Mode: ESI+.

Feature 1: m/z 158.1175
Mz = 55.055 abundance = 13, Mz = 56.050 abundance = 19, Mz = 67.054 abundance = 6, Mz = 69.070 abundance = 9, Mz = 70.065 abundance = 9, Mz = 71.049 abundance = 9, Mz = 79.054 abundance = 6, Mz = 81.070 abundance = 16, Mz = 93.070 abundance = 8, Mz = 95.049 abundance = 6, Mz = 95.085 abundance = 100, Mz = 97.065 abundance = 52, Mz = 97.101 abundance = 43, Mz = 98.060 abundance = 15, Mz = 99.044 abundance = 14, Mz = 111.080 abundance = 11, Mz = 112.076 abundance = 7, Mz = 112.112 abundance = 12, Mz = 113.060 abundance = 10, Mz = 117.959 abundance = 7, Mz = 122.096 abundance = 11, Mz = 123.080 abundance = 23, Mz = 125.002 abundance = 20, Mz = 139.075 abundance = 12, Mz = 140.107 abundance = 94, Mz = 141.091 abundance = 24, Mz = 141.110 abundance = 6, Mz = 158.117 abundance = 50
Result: Composition C8H16NO2+; not identified further. RT = 1.2 min.
Peak assignments: 55.055: C4H7+; 56.050: C3H6N+; 67.054: C5H7+ (C3H9NO2 lost); 69.070: C5H9+ (C3H7NO2 lost); 70.065: C4H8N+ (C4H8O2 lost); 71.049: C4H7O+ (C4H9NO lost); 79.054: C6H7+ (C2H9NO2 lost); 81.070: C6H9+ (C2H7NO2 lost); 93.070: C7H9+ (CH7NO2 lost); 95.049: C6H7O+ (C2H9NO lost); 95.085: C7H11+ (CH5NO2 lost); 97.065: C6H9O+ (C2H7NO lost); 97.101: C7H13+ (CH3NO2 lost); 98.060: C5H8NO+ (C3H8O lost); 99.044: C5H7O2+ (C3H9N lost); 111.080: C7H11O+ (CH5NO lost); 112.076: C6H10NO+ (C2H6O lost); 112.112: C7H14N+ (CH2O2 lost); 113.060: C6H9O2+ (C2H7N lost); 122.096: C8H12N+ (2 H2O lost); 123.080: C8H11O+ (H2O + NH3 lost); 140.107: C8H14NO+ (H2O lost); 141.091: C8H13O2+ (NH3 lost); 158.117: precursor

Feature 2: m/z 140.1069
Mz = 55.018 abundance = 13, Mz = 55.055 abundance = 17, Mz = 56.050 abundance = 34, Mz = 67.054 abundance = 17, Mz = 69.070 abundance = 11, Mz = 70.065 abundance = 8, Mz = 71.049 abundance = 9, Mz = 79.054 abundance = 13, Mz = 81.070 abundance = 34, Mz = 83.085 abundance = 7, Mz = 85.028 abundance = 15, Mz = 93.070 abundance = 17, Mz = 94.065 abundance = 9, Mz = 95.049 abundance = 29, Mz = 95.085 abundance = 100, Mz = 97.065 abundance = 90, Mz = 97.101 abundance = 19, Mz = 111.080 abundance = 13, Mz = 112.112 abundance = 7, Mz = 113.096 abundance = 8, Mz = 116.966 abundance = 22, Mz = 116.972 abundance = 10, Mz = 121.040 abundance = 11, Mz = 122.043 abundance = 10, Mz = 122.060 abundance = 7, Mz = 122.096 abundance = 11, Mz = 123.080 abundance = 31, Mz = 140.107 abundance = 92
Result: Composition C8H14NO+; not identified further. May be an in-source fragment of scan 1. RT = 1.2 min.
Peak assignments: 55.018: C3H3O+ (C5H11N lost); 55.055: C4H7+ (C4H7NO lost); 56.050: C3H6N+ (C5H8O lost); 67.054: C5H7+ (C3H7NO lost); 69.070: C5H9+ (C3H5NO lost); 70.065: C4H8N+ (C4H6O lost); 71.049: C4H7O+ (C4H7N lost); 79.054: C6H7+ (C2H7NO lost); 81.070: C6H9+ (C2H5NO lost); 83.085: C6H11+ (C2H3NO lost); 93.070: C7H9+ (CH5NO lost); 94.065: C6H8N+ (C2H6O lost); 95.049: C6H7O+ (C2H7N lost); 95.085: C7H11+ (CH3NO lost); 97.065: C6H9O+ (C2H5N lost); 97.101: C7H13+ (HNCO lost); 111.080: C7H11O+ (CH3N lost); 112.112: C7H14N+ (CO lost); 113.096: C7H13O+ (HCN lost); 122.096: C8H12N+ (H2O lost); 123.080: C8H11O+ (NH3 lost); 140.107: precursor

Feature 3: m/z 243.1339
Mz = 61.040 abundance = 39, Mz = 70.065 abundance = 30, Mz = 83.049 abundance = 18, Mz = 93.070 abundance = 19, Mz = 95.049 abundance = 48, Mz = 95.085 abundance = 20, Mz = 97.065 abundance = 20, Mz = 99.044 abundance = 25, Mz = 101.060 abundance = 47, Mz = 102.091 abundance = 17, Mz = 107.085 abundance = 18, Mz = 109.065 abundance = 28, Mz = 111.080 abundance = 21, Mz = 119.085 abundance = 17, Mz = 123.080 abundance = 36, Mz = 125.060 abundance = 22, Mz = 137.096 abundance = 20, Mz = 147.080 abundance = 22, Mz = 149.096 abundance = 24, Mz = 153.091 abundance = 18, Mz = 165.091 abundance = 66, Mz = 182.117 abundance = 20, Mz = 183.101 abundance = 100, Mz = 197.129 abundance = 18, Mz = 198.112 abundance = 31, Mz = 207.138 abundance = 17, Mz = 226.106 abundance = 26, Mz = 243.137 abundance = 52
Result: Unassigned. RT = 1.2 min

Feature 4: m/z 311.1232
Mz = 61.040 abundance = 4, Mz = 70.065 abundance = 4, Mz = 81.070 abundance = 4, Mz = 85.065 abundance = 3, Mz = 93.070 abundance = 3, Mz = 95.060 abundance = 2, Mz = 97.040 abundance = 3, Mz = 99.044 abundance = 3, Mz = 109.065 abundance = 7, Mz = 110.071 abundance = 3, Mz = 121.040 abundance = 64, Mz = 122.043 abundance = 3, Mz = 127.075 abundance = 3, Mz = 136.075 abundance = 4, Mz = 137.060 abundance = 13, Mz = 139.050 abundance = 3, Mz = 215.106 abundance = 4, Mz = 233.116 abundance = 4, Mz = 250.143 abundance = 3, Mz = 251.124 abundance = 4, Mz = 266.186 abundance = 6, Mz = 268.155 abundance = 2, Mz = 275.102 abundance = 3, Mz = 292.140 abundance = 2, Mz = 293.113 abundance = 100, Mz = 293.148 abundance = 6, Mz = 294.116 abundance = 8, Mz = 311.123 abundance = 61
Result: Level 4: C14H18N2O6 | [M+H]+. RT = 1.2 min.
Peak assignments: 109.065: C7H9O+; 121.040: C6H5N2O+; 137.060: C8H9O2+; 293.113: C14H17N2O5+ (H2O lost); 311.123: precursor

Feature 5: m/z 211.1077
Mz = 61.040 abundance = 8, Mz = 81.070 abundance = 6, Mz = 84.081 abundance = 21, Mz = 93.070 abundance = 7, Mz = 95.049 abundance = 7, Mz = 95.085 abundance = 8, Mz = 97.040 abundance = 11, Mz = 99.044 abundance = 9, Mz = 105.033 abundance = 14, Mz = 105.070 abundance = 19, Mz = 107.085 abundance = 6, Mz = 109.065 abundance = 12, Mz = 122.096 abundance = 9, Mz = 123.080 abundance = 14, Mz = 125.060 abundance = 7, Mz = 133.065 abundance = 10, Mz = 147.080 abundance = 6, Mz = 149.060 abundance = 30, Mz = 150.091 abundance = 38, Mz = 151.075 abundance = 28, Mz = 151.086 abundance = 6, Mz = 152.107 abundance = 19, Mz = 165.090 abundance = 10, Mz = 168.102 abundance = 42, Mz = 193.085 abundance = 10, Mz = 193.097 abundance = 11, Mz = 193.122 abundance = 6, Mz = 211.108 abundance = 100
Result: Tentative composition C10H15N2O3+. RT = 1.2 min.
Peak assignments: 81.070: C6H9+; 84.081: C5H10N+; 93.070: C7H9+; 95.049: C6H7O+; 95.085: C7H11+; 97.040: C4H5N2O+; 99.044: C5H7O2+; 105.033: C7H5O+; 105.070: C8H9+; 107.085: C8H11+; 109.065: C7H9O+; 122.096: C8H12N+ (C2H3NO3 lost); 123.080: C8H11O+ (C2H4N2O2 lost); 125.060: C7H9O2+ (C3H6N2O lost); 133.065: C9H9O+ (CH6N2O2 lost); 149.060: C9H9O2+ (CH6N2O lost); 150.091: C9H12NO+ (CH3NO2 lost); 151.075: C9H11O2+ (CH4N2O lost); 151.086: C8H11N2O+ (C2H4O2 lost); 152.107: C9H14NO+ (CHNO2 lost); 168.102: C9H14NO2+ (HNCO lost); 193.097: C10H13N2O2+ (H2O lost); 211.108: precursor

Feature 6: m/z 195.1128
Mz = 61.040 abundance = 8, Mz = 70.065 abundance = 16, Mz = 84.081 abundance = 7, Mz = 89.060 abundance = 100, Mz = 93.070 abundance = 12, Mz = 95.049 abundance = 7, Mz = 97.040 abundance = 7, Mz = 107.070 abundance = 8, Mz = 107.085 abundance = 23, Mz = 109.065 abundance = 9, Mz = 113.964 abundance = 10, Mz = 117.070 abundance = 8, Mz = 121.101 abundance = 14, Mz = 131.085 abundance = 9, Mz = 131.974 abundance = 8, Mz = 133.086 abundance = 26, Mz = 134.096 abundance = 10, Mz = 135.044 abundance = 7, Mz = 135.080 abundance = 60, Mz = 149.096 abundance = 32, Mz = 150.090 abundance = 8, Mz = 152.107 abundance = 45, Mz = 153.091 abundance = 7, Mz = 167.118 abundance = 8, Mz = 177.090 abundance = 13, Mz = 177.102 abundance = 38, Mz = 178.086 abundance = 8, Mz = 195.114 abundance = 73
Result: No confident match or formula. RT = 1.3 min

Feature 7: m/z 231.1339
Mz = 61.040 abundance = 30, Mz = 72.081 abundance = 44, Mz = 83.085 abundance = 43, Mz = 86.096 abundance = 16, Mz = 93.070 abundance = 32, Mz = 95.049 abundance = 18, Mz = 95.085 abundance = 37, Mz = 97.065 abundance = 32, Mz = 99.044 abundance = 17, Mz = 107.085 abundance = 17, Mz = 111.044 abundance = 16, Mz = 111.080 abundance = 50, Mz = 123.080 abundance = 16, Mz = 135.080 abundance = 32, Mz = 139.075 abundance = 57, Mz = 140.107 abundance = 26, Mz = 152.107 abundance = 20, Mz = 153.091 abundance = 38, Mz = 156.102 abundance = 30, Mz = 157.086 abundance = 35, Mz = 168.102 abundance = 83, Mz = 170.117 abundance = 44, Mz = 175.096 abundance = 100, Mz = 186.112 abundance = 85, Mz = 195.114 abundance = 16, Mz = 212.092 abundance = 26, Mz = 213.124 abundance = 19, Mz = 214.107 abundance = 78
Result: Composition C10H19N2O4+; not identified further. RT = 1.3 min.
Peak assignments: 72.081: C4H10N+; 83.085: C6H11+; 86.096: C5H12N+; 93.070: C7H9+; 95.049: C6H7O+; 95.085: C7H11+; 97.065: C6H9O+; 99.044: C5H7O2+; 107.085: C8H11+; 111.044: C6H7O2+; 111.080: C7H11O+; 123.080: C8H11O+; 135.080: C9H11O+ (CH8N2O3 lost); 139.075: C8H11O2+ (C2H8N2O2 lost); 140.107: C8H14NO+ (C2H5NO3 lost); 152.107: C9H14NO+ (CH5NO3 lost); 153.091: C9H13O2+ (CH6N2O2 lost); 156.102: C8H14NO2+ (C2H5NO2 lost); 157.086: C8H13O3+ (C2H6N2O lost); 168.102: C9H14NO2+ (CH5NO2 lost); 170.117: C9H16NO2+ (CH3NO2 lost); 175.096: C8H15O4+ (C2H4N2 lost); 186.112: C9H16NO3+ (CH3NO lost); 195.114: C10H15N2O2+ (2 H2O lost); 214.107: C10H16NO4+ (NH3 lost)

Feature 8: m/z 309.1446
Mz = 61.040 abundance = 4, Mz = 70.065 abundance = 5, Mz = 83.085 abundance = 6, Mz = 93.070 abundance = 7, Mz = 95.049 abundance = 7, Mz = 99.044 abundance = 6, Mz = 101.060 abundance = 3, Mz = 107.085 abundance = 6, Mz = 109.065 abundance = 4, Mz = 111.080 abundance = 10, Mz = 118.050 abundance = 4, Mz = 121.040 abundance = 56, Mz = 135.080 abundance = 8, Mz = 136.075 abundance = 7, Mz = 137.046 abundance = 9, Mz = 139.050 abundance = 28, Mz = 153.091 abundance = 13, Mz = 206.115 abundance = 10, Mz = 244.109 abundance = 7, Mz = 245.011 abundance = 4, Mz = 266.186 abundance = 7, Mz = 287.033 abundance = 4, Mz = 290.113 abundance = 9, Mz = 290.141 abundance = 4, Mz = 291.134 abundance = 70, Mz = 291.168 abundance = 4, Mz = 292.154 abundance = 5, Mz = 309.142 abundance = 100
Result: No confident match or formula. RT = 1.3 min

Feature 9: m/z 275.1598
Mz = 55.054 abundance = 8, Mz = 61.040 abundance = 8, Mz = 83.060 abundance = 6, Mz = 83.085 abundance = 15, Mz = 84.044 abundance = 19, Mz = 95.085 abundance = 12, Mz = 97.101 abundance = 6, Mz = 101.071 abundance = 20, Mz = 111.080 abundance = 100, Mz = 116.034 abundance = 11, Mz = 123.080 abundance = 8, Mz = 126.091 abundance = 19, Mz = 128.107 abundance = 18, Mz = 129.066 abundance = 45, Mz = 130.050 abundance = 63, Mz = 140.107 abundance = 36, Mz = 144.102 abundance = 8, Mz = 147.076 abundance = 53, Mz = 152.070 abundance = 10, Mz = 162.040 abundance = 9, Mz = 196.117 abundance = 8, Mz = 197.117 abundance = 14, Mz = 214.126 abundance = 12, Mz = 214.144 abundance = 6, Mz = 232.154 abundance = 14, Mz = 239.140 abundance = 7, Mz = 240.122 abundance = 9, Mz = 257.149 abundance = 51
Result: C12H23N2O5+; most likely C12H22N2O5 as [M+H]+. No structure assigned. Class: Carboxylic acids and derivatives. RT = 1.3 min.
Peak assignments: 55.054: C4H7+; 83.060: C4H7N2+; 83.085: C6H11+; 84.044: C4H6NO+; 95.085: C7H11+; 97.101: C7H13+; 101.071: C4H9N2O+; 111.080: C7H11O+; 116.034: C4H6NO3+; 123.080: C8H11O+; 126.091: C7H12NO+; 128.107: C7H14NO+; 129.066: C5H9N2O2+; 130.050: C5H8NO3+; 140.107: C8H14NO+; 144.102: C7H14NO2+; 147.076: C5H11N2O3+; 162.040: C5H8NO5+; 197.117: C11H17O3+ (CH6N2O2 lost); 214.144: C11H20NO3+ (CH3NO2 lost); 232.154: C11H22NO4+ (HNCO lost); 240.122: C12H18NO4+ (H2O + NH3 lost); 257.149: C12H21N2O4+ (H2O lost)
Chance of each structure for C12H22N2O5 [M+H]+: N(2)-(3-hydroxy-3-methylhexanoyl)-glutamine, CCCC(C)(O)CC(=O)NC(CCC(N)=O)C(=O)O: 0.30; 5-amino-2-(3-hydroxyheptanoylamino)-5-oxopentanoic acid, CCCCC(O)CC(=O)NC(CCC(N)=O)C(=O)O (in silico): 0.03; other: 0.67

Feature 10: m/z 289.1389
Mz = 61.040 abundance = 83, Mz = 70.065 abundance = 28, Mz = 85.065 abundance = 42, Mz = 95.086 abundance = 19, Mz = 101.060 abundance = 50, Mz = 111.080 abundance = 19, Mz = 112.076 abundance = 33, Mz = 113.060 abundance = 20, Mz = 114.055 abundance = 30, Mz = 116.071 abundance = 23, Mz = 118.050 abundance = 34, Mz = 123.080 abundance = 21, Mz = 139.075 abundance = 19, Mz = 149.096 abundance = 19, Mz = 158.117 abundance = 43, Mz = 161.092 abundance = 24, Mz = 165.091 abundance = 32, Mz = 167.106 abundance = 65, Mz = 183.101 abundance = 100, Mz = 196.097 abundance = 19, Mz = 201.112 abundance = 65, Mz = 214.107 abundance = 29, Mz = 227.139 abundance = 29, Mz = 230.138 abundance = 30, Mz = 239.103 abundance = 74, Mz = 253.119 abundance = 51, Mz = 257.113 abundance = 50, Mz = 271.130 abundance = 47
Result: C12H21N2O6+; most likely C12H20N2O6 as [M+H]+. No structure assigned. RT = 1.3 min.
Peak assignments: 70.065: C4H8N+; 85.065: C5H9O+; 95.086: C7H11+; 101.060: C5H9O2+; 111.080: C7H11O+; 112.076: C6H10NO+; 113.060: C6H9O2+; 114.055: C5H8NO2+; 116.071: C5H10NO2+; 118.050: C4H8NO3+; 123.080: C8H11O+; 139.075: C8H11O2+; 149.096: C10H13O+; 158.117: C8H16NO2+; 161.092: C6H13N2O3+; 165.091: C10H13O2+; 167.106: C10H15O2+; 183.101: C10H15O3+; 196.097: C10H14NO3+ (C2H7NO3 lost); 201.112: C10H17O4+ (C2H4N2O2 lost); 214.107: C10H16NO4+ (C2H5NO2 lost); 227.139: C11H19N2O3+ (CH2O3 lost); 230.138: C11H20NO4+ (CHNO2 lost); 239.103: C11H15N2O4+ (CH6O2 lost); 257.113: C11H17N2O5+ (CH4O lost)

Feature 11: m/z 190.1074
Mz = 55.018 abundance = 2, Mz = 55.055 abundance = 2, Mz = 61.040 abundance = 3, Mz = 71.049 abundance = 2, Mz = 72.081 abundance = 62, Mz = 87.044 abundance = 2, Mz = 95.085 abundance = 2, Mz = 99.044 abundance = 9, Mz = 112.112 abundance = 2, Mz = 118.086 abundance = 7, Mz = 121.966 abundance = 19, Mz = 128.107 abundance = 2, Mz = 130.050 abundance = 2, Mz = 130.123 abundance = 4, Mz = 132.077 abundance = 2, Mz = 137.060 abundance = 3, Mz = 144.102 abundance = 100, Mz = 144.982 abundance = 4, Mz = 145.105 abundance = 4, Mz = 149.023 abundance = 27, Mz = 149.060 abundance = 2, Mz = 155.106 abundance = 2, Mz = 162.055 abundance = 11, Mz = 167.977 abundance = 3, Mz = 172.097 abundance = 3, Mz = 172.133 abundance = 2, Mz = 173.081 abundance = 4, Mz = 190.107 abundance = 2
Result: Composition C8H16NO4+; not identified further. RT = 1.4 min.
Peak assignments: 72.081: C4H10N+; 99.044: C5H7O2+ (C3H9NO2 lost); 118.086: C5H12NO2+ (C3H4O2 lost); 144.102: C7H14NO2+ (CH2O2 lost); 173.081: C8H13O4+ (NH3 lost); 190.107: precursor

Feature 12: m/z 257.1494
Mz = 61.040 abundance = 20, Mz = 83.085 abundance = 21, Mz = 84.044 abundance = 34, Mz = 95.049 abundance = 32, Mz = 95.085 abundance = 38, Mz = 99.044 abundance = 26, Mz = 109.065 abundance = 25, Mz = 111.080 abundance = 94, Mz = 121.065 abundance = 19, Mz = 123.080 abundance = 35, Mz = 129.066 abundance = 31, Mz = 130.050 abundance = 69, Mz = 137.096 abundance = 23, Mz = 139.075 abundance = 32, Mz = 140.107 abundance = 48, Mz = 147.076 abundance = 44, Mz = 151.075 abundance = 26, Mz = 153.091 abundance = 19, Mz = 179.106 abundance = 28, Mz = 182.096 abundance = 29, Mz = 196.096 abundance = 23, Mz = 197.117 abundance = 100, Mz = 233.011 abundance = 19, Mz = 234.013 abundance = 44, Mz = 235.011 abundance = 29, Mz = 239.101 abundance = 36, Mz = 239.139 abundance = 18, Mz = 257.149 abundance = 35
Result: C12H21N2O4+; most likely C12H20N2O4 as [M+H]+. No structure assigned. Class: Carboxylic acids and derivatives. RT = 1.4 min.
Peak assignments: 83.085: C6H11+; 84.044: C4H6NO+; 95.049: C6H7O+; 95.085: C7H11+; 99.044: C5H7O2+; 109.065: C7H9O+; 111.080: C7H11O+; 121.065: C8H9O+; 123.080: C8H11O+; 129.066: C5H9N2O2+; 130.050: C5H8NO3+; 137.096: C9H13O+; 139.075: C8H11O2+; 140.107: C8H14NO+; 147.076: C5H11N2O3+; 151.075: C9H11O2+; 153.091: C9H13O2+; 179.106: C11H15O2+ (CH6N2O2 lost); 196.096: C10H14NO3+ (C2H7NO lost); 197.117: C11H17O3+ (CH4N2O lost); 239.139: C12H19N2O3+ (H2O lost); 257.149: precursor

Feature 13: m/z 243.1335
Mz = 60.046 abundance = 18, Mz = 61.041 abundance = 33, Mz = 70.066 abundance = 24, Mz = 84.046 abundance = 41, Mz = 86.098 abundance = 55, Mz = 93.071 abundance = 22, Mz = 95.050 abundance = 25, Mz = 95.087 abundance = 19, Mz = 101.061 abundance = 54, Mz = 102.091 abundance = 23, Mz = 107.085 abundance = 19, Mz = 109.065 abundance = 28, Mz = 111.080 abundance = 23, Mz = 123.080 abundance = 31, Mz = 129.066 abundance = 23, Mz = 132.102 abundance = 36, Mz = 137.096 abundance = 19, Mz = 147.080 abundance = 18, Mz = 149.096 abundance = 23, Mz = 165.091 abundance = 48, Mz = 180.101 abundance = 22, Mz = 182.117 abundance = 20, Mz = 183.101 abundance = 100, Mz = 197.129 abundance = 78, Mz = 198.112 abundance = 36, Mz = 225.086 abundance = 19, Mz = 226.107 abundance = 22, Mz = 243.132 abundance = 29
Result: Composition C11H19N2O4+; not identified further. Class: Carboxylic acids and derivatives. RT = 1.4 min.
Peak assignments: 102.091: C5H12NO+; 107.085: C8H11+; 109.065: C7H9O+; 111.080: C7H11O+; 123.080: C8H11O+; 129.066: C5H9N2O2+; 132.102: C6H14NO2+; 137.096: C9H13O+; 147.080: C10H11O+ (CH8N2O3 lost); 149.096: C10H13O+ (CH6N2O3 lost); 165.091: C10H13O2+ (CH6N2O2 lost); 180.101: C10H14NO2+ (CH5NO2 lost); 182.117: C10H16NO2+ (CH3NO2 lost); 183.101: C10H15O3+ (CH4N2O lost); 197.129: C10H17N2O2+ (CH2O2 lost); 198.112: C10H16NO3+ (CH3NO lost); 226.107: C11H16NO4+ (NH3 lost); 243.132: precursor

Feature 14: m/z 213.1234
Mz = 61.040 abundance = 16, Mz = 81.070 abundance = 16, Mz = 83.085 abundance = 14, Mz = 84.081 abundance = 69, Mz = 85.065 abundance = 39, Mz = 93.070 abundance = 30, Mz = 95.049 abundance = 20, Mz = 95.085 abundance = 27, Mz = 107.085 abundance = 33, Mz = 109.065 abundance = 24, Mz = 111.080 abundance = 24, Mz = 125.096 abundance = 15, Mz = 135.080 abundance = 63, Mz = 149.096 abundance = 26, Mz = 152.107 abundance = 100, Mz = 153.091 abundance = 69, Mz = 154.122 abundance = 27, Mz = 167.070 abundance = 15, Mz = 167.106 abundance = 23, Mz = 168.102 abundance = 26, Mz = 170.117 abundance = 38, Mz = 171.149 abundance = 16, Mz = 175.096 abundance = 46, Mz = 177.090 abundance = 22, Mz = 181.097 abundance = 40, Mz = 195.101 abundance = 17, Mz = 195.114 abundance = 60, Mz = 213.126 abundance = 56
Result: Not annotated. RT = 1.5 min

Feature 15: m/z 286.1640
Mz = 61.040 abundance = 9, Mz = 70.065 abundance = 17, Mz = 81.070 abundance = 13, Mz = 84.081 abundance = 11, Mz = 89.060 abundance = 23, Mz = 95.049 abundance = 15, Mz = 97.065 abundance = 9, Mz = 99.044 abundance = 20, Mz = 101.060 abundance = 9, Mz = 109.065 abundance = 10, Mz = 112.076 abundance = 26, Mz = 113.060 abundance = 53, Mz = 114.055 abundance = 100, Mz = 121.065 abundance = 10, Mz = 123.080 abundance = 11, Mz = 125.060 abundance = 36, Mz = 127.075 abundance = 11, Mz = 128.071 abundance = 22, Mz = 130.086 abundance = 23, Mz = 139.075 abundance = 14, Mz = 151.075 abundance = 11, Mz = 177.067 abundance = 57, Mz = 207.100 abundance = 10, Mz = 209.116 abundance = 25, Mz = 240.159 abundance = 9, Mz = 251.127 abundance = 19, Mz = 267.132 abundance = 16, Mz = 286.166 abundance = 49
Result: Composition C14H24NO5+; not identified further. RT = 1.5 min.
Peak assignments: 81.070: C6H9+; 89.060: C4H9O2+; 95.049: C6H7O+; 97.065: C6H9O+; 99.044: C5H7O2+; 101.060: C5H9O2+; 109.065: C7H9O+; 113.060: C6H9O2+; 121.065: C8H9O+; 123.080: C8H11O+; 125.060: C7H9O2+; 127.075: C7H11O2+; 139.075: C8H11O2+; 151.075: C9H11O2+; 207.100: C12H15O3+ (C2H9NO2 lost); 209.116: C12H17O3+ (C2H7NO2 lost); 240.159: C13H22NO3+ (CH2O2 lost); 251.127: C14H19O4+ (H2O + NH3 lost); 286.166: precursor

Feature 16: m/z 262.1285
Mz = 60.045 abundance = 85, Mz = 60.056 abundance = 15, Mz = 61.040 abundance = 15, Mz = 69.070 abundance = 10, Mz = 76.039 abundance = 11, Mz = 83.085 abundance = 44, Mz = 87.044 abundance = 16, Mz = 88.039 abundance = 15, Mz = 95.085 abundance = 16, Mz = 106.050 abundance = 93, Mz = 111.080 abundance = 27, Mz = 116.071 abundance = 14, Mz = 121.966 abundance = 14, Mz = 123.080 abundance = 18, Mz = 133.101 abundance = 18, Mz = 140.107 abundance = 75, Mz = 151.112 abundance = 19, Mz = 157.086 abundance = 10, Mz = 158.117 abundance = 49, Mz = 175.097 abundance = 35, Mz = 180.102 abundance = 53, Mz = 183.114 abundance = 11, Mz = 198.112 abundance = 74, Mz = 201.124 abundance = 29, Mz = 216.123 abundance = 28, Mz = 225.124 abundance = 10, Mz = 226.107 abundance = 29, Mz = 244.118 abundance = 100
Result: C11H20NO6+; most likely C11H19NO6 as [M+H]+. No structure assigned. RT = 1.5 min.
Peak assignments: 60.045: C2H6NO+; 69.070: C5H9+; 76.039: C2H6NO2+; 83.085: C6H11+; 87.044: C4H7O2+; 88.039: C3H6NO2+; 95.085: C7H11+; 106.050: C3H8NO3+; 111.080: C7H11O+; 116.071: C5H10NO2+; 123.080: C8H11O+; 133.101: C10H13+; 140.107: C8H14NO+; 151.112: C10H15O+; 157.086: C8H13O3+; 158.117: C8H16NO2+; 175.097: C8H15O4+ (C3H5NO2 lost); 180.102: C10H14NO2+ (CH6O4 lost); 198.112: C10H16NO3+ (CH2O2 + H2O lost); 216.123: C10H18NO4+ (CH2O2 lost); 226.107: C11H16NO4+ (2 H2O lost); 244.118: C11H18NO5+ (H2O lost)
Chance of each structure for C11H19NO6 [M+H]+: O=C(O)CCCCCCC(=O)NC(CO)C(=O)O (in silico): 0.18; other: 0.82

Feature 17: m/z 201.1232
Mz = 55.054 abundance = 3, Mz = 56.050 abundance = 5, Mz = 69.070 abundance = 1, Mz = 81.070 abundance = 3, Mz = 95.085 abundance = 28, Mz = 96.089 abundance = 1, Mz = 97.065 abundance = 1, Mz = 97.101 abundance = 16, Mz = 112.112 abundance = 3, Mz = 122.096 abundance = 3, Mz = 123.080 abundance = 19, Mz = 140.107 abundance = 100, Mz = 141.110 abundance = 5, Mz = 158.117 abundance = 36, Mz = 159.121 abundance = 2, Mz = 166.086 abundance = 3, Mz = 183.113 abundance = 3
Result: Composition C9H17N2O3+; not identified further. RT = 1.6 min.
Peak assignments: 56.050: C3H6N+; 95.085: C7H11+; 97.101: C7H13+; 123.080: C8H11O+ (CH6N2O2 lost); 140.107: C8H14NO+ (CH3NO2 lost); 158.117: C8H16NO2+ (HNCO lost)

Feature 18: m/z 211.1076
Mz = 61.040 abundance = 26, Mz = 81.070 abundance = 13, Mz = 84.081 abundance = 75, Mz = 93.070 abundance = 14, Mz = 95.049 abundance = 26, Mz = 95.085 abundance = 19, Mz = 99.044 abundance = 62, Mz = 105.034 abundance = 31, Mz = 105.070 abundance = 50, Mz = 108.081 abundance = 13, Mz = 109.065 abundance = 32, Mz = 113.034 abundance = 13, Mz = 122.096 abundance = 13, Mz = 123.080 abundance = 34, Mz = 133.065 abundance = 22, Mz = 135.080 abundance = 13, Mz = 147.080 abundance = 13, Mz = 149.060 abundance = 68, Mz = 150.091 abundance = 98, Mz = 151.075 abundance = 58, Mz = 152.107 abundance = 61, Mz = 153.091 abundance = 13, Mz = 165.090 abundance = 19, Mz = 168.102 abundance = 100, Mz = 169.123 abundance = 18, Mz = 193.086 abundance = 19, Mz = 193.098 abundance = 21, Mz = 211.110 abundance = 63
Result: No annotation. RT = 1.6 min

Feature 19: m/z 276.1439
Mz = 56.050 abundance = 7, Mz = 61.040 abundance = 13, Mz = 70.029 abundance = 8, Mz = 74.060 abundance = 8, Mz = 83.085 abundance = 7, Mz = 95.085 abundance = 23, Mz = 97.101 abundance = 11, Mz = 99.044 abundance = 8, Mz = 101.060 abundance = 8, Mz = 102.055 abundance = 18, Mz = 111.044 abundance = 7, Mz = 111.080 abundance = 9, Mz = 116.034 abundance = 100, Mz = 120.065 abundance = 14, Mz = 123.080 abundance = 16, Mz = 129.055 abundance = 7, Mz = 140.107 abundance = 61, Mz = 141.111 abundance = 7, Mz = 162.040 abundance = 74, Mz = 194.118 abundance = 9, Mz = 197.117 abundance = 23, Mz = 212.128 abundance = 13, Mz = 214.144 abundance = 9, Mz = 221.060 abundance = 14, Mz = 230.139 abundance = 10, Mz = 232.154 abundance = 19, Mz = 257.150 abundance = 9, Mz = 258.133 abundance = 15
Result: C12H22NO6+; most likely C12H21NO6 as [M+H]+. No structure assigned. RT = 1.7 min.
Peak assignments: 56.050: C3H6N+; 70.029: C3H4NO+; 74.060: C3H8NO+; 83.085: C6H11+; 95.085: C7H11+; 97.101: C7H13+; 99.044: C5H7O2+; 101.060: C5H9O2+; 102.055: C4H8NO2+; 111.044: C6H7O2+; 111.080: C7H11O+; 116.034: C4H6NO3+; 120.065: C4H10NO3+; 123.080: C8H11O+; 129.055: C6H9O3+; 140.107: C8H14NO+; 162.040: C5H8NO5+; 194.118: C11H16NO2+ (CH6O4 lost); 197.117: C11H17O3+ (CH5NO3 lost); 212.128: C11H18NO3+ (CH2O2 + H2O lost); 214.144: C11H20NO3+ (CH2O3 lost); 230.139: C11H20NO4+ (CH2O2 lost); 232.154: C11H22NO4+ (CO2 lost); 258.133: C12H20NO5+ (H2O lost)

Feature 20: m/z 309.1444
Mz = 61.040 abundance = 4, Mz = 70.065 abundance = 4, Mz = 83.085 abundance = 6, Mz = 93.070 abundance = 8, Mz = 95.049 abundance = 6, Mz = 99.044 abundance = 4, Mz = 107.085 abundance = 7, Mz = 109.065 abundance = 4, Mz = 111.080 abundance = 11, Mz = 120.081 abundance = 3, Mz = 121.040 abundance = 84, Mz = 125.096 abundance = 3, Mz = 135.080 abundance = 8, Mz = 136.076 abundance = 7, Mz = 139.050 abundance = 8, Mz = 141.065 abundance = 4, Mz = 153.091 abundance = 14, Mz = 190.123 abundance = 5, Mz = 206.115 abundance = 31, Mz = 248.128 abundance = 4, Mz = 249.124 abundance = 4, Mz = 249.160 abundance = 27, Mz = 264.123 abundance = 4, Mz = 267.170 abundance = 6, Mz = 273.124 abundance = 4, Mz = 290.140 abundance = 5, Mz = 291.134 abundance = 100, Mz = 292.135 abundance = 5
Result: Unassigned. RT = 1.7 min

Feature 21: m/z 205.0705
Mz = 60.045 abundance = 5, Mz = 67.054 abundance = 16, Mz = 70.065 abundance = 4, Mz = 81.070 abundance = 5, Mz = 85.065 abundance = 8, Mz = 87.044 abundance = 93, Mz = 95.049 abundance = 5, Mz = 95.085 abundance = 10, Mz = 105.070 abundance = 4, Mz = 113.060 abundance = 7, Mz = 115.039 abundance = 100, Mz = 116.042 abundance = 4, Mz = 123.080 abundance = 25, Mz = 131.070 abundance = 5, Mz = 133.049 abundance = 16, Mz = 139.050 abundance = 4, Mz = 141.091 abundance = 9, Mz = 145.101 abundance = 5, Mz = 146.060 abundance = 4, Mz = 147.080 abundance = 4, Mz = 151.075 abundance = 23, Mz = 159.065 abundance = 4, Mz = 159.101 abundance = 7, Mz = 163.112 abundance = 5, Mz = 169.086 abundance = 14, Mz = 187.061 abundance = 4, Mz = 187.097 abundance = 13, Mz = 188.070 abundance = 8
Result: Composition C8H13O6+; not identified further. RT = 1.7 min.
Peak assignments: 67.054: C5H7+; 81.070: C6H9+; 85.065: C5H9O+; 87.044: C4H7O2+; 95.049: C6H7O+; 113.060: C6H9O2+ (C2H4O4 lost); 115.039: C5H7O3+ (C3H6O3 lost); 131.070: C6H11O3+ (C2H2O3 lost); 133.049: C5H9O4+ (C3H4O2 lost); 187.061: C8H11O5+ (H2O lost)

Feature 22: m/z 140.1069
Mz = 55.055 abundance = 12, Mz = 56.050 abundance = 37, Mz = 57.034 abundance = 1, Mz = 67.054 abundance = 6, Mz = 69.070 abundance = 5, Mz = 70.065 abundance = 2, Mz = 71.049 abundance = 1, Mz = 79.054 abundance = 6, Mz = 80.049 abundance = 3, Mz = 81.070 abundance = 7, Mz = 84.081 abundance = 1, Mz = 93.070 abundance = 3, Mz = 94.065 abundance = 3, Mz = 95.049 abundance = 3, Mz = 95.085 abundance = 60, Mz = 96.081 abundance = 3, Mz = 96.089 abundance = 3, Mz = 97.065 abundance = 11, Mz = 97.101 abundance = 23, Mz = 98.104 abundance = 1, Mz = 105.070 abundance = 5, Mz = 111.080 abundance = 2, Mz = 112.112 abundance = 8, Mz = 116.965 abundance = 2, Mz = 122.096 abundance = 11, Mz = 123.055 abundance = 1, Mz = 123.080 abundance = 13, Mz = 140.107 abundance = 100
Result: Composition C8H14NO+; not identified further. RT = 1.7 min.
Peak assignments: 55.055: C4H7+ (C4H7NO lost); 56.050: C3H6N+ (C5H8O lost); 67.054: C5H7+ (C3H7NO lost); 69.070: C5H9+ (C3H5NO lost); 79.054: C6H7+ (C2H7NO lost); 80.049: C5H6N+ (C3H8O lost); 81.070: C6H9+ (C2H5NO lost); 93.070: C7H9+ (CH5NO lost); 94.065: C6H8N+ (C2H6O lost); 95.049: C6H7O+ (C2H7N lost); 95.085: C7H11+ (CH3NO lost); 96.081: C6H10N+ (C2H4O lost); 97.065: C6H9O+ (C2H5N lost); 97.101: C7H13+ (HNCO lost); 105.070: C8H9+ (H2O + NH3 lost); 112.112: C7H14N+ (CO lost); 122.096: C8H12N+ (H2O lost); 123.080: C8H11O+ (NH3 lost); 140.107: precursor

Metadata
Source given for the study: built environment
Mass spectrometer: Q Exactive
This injection: setting: research building; material: metal surface swab; extract: 50% ethanol; surface location: door_handle_lab; method: C18 positive ESI Q Exactive Plus
Data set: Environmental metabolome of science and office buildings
